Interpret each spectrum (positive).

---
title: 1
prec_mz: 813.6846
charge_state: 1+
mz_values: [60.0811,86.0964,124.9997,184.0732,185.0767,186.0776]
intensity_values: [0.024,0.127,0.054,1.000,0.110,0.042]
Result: sphingomyelin; SM 42:2;O2; C47H93N2O6P; [M+H]+. It comes off at 9.8 min.
Peaks:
  86.0964: C5H12N+
  124.9997: C2H6O4P+
  184.0732: C5H15NO4P+

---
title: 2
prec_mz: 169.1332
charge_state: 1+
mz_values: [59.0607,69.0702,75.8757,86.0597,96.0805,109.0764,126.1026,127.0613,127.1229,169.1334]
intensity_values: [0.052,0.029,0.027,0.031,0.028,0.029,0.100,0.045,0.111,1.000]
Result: Likely formula C9H16N2O ([M+H]+, ion C9H17N2O+). It comes off at 12.7 min.
Peaks:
  59.0607: C2H7N2+
  69.0702: C5H9+
  86.0597: C4H8NO+ (C5H9N lost)
  96.0805: C6H10N+ (C3H7NO lost)
  109.0764: C6H9N2+ (C3H8O lost)
  127.1229: C7H15N2+ (C2H2O lost)
  169.1334: C9H17N2O+ precursor
Possible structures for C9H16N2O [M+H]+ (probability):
  N-(2,3,4,5,6,7-hexahydroazocin-8-yl)acetamide, CC(=O)NC1=NCCCCCC1 (11%)
  O=C1CCN2CCCCC2CN1 (7%)
  10-methyl-3,10-diazabicyclo[4.3.1]decan-4-one, CN1C2CCCC1CC(=O)NC2 (6%)
  something else (76%)

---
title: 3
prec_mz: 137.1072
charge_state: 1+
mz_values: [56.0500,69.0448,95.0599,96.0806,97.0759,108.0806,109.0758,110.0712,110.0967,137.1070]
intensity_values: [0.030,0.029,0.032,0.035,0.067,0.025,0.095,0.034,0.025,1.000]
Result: Composition C8H13N2+; not identified further. It comes off at 9.7 min.
Peaks:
  56.0500: C3H6N+ (C5H7N lost)
  69.0448: C3H5N2+ (C5H8 lost)
  95.0599: C5H7N2+ (C3H6 lost)
  96.0806: C6H10N+ (C2H3N lost)
  97.0759: C5H9N2+ (C3H4 lost)
  108.0806: C7H10N+ (CH3N lost)
  109.0758: C6H9N2+ (C2H4 lost)
  110.0967: C7H12N+ (HCN lost)
  137.1070: C8H13N2+ precursor

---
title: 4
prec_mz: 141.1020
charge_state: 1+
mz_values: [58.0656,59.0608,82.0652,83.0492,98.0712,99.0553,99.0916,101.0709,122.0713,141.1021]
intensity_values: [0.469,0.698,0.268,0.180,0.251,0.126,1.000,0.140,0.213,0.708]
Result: Composition C7H13N2O+; not identified further. It comes off at 12.8 min.
Peaks:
  58.0656: C3H8N+ (C4H5NO lost)
  59.0608: C2H7N2+ (C5H6O lost)
  82.0652: C5H8N+ (C2H5NO lost)
  83.0492: C5H7O+ (C2H6N2 lost)
  99.0553: C4H7N2O+ (C3H6 lost)
  99.0916: C5H11N2+ (C2H2O lost)
  101.0709: C4H9N2O+ (C3H4 lost)
  141.1021: C7H13N2O+ precursor

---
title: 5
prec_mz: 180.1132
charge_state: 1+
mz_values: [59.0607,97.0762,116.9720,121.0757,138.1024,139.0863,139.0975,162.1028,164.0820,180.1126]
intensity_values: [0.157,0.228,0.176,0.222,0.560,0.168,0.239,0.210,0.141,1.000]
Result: Composition C9H14N3O+; not identified further. It comes off at 12.8 min.
Peaks:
  59.0607: C2H7N2+
  97.0762: C5H9N2+ (C4H5NO lost)
  121.0757: C7H9N2+ (C2H5NO lost)
  138.1024: C7H12N3+ (C2H2O lost)
  139.0863: C7H11N2O+ (C2H3N lost)
  162.1028: C9H12N3+ (H2O lost)
  164.0820: C8H10N3O+ (CH4 lost)
  180.1126: C9H14N3O+ precursor

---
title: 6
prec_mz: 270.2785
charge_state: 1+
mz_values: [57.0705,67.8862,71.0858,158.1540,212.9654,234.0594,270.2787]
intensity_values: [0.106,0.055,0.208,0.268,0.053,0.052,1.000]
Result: Likely formula C17H35NO ([M+H]+, ion C17H36NO+). It comes off at 9.3 min.
Peaks:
  57.0705: C4H9+
  71.0858: C5H11+
  158.1540: C9H20NO+
  270.2787: C17H36NO+ precursor
Possible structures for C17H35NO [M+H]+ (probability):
  N,N-bis(2-ethylhexyl)formamide, CCCCC(CC)CN(C=O)CC(CC)CCCC (28%)
  N,N-dioctylformamide, CCCCCCCCN(C=O)CCCCCCCC (6%)
  N-octylnonanamide, CCCCCCCCNC(=O)CCCCCCCC (4%)
  something else (62%)

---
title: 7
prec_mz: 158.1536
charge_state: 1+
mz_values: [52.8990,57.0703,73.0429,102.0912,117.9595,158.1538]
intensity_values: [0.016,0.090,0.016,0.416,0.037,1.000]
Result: Likely formula C9H19NO ([M+H]+, ion C9H20NO+). It comes off at 10.3 min.
Peaks:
  57.0703: C4H9+
  102.0912: C5H12NO+ (C4H8 lost)
  158.1538: C9H20NO+ precursor

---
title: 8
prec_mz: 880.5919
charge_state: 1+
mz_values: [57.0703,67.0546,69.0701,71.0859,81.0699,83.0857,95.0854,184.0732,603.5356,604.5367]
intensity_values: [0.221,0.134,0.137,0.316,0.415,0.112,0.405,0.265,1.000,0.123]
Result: Composition C45H87NO13P+; not identified further. Class: Glycerophospholipids. It comes off at 12.9 min.
Peaks:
  57.0703: C4H9+
  67.0546: C5H7+
  69.0701: C5H9+
  71.0859: C5H11+
  81.0699: C6H9+
  83.0857: C6H11+
  95.0854: C7H11+
  184.0732: C5H15NO4P+
  603.5356: C39H71O4+

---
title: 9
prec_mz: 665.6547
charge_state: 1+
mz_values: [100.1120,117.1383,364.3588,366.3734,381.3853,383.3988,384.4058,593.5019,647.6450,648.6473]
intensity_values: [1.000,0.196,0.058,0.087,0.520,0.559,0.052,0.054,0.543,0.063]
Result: Likely formula C42H84N2O3 ([M+H]+, ion C42H85N2O3+). Class: Fatty Acyls. It comes off at 11.9 min.
Peaks:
  100.1120: C6H14N+
  117.1383: C6H17N2+
  364.3588: C24H46NO+
  366.3734: C24H48NO+
  381.3853: C24H49N2O+
  383.3988: C24H51N2O+
  647.6450: C42H83N2O2+ (H2O lost)
Possible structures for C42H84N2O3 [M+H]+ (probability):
  CCCCCCCCCCCCCCCCCC(=O)NCCCCCCNC(=O)CCCCCCCCCCC(O)CCCCCC (in silico) (18%)
  CCCCCCCCCCCCCCCCCC(=O)NCCCCCCNC(=O)CC(O)CCCCCCCCCCCCCCC (in silico) (3%)
  something else (79%)

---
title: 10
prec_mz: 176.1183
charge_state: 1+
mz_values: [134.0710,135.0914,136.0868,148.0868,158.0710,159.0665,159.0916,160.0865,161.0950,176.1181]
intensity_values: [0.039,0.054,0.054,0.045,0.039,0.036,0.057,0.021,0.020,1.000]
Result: Composition C10H14N3+; not identified further. It comes off at 12.8 min.
Peaks:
  134.0710: C7H8N3+ (C3H6 lost)
  135.0914: C8H11N2+ (C2H3N lost)
  136.0868: C7H10N3+ (C3H4 lost)
  148.0868: C8H10N3+ (C2H4 lost)
  159.0916: C10H11N2+ (NH3 lost)
  160.0865: C9H10N3+ (CH4 lost)
  161.0950: C9H11N3+•
  176.1181: C10H14N3+ precursor

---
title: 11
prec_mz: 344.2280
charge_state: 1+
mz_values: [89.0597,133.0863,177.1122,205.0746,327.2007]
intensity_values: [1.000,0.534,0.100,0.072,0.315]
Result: heptaethylene glycol, OCCOCCOCCOCCOCCOCCOCCO or a close isomer (C14H30O8, [M+NH4]+). Class: Organooxygen compounds. It comes off at 12.7 min.
Peaks:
  89.0597: C4H9O2+
  133.0863: C6H13O3+
  177.1122: C8H17O4+
  327.2007: C14H31O8+ (NH3 lost)
Possible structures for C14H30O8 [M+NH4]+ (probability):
  heptaethylene glycol, OCCOCCOCCOCCOCCOCCOCCO (48%)
  something else (52%)

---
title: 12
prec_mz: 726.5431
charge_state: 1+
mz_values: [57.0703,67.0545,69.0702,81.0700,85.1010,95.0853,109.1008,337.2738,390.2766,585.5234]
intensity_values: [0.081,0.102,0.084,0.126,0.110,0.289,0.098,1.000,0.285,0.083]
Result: [M+H]+ of PE O-36:4, C41H76NO7P. It comes off at 10.0 min.
Peaks:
  57.0703: C4H9+
  67.0545: C5H7+
  69.0702: C5H9+
  81.0700: C6H9+
  85.1010: C6H13+
  95.0853: C7H11+
  109.1008: C8H13+
  337.2738: C21H37O3+
  390.2766: C20H41NO4P+
  585.5234: C39H69O3+

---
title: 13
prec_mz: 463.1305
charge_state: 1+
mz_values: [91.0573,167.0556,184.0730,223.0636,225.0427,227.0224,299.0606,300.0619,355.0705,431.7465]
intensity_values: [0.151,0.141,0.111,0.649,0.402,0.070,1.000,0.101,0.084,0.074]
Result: Composition C23H22F3N2O3S+; not identified further. It comes off at 9.1 min.
Peaks:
  91.0573: C4H11S+
  299.0606: C16H13NO3S+•

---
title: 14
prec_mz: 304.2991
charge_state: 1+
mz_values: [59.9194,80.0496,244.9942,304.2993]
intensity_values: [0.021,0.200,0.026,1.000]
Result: Composition C21H38N+; not identified further. Class: Pyridines and derivatives. It comes off at 9.4 min.
Peaks:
  80.0496: C5H6N+
  304.2993: C21H38N+ precursor

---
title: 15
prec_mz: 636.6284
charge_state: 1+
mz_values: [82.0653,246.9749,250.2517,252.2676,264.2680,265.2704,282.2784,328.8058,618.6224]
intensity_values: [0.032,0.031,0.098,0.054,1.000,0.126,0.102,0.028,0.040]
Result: Level 3: Cer 18:1;O2/23:0 | C41H81NO3 | [M+H]+. It comes off at 10.9 min.
Peaks:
  250.2517: C17H32N+
  252.2676: C17H34N+
  264.2680: C18H34N+
  282.2784: C18H36NO+

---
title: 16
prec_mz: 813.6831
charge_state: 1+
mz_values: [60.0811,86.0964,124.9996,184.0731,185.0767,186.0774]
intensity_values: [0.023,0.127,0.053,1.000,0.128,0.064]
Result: SM 42:2;O2, C47H93N2O6P, [M+H]+; sphingomyelin by its class-specific fragments. It comes off at 10.3 min.
Peaks:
  86.0964: C5H12N+
  124.9996: C2H6O4P+
  184.0731: C5H15NO4P+

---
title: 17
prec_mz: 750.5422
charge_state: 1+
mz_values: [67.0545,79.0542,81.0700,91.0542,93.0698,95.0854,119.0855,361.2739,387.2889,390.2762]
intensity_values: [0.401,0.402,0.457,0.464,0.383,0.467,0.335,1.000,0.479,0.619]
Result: Composition C43H77NO7P+; not identified further. Class: Glycerophospholipids. It comes off at 9.5 min.
Peaks:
  67.0545: C5H7+
  79.0542: C6H7+
  81.0700: C6H9+
  91.0542: C7H7+
  93.0698: C7H9+
  95.0854: C7H11+
  119.0855: C9H11+
  361.2739: C23H37O3+
  387.2889: C25H39O3+
  390.2762: C20H41NO4P+

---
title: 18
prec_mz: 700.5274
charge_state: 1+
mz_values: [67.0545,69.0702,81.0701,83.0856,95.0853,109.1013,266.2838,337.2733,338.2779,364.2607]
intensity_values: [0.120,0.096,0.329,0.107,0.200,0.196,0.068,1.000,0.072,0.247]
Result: Composition C39H75NO7P+; not identified further. It comes off at 10.0 min.
Peaks:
  67.0545: C5H7+
  69.0702: C5H9+
  81.0701: C6H9+
  83.0856: C6H11+
  95.0853: C7H11+
  109.1013: C8H13+
  266.2838: C18H36N+
  337.2733: C21H37O3+
  364.2607: C18H39NO4P+

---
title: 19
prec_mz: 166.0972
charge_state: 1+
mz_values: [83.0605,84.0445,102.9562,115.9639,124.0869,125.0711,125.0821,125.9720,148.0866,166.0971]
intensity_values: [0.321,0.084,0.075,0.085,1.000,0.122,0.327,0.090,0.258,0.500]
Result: Likely formula C8H11N3O ([M+H]+, ion C8H12N3O+). It comes off at 10.0 min.
Peaks:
  83.0605: C4H7N2+ (C4H5NO lost)
  84.0445: C4H6NO+ (C4H6N2 lost)
  124.0869: C6H10N3+ (C2H2O lost)
  125.0711: C6H9N2O+ (C2H3N lost)
  148.0866: C8H10N3+ (H2O lost)
  166.0971: C8H12N3O+ precursor

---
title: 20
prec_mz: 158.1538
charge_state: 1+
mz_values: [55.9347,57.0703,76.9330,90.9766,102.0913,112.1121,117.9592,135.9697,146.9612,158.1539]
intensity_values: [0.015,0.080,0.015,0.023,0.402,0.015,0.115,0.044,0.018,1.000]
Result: Likely formula C9H19NO ([M+H]+, ion C9H20NO+). It comes off at 9.8 min.
Peaks:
  57.0703: C4H9+
  102.0913: C5H12NO+ (C4H8 lost)
  158.1539: C9H20NO+ precursor

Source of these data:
Species: Homo sapiens
Acquired on: Q Exactive
Study design: NIST SRM 1950 human serum was extracted and serially diluted to benchmark feature-based molecular networking. Dilution factors were run in triplicate with control samples, blanks, QCs and washes.
This injection: material: serum (NIST SRM 1950); dose: dilution factor 0.0625; extract: 80% ethanol; method: C18 Polar column, Q Exactive, LC-MS/MS
Title: NIST 1950 Serum SRM serial dilution analyzed with Feature Based Molecular Networking
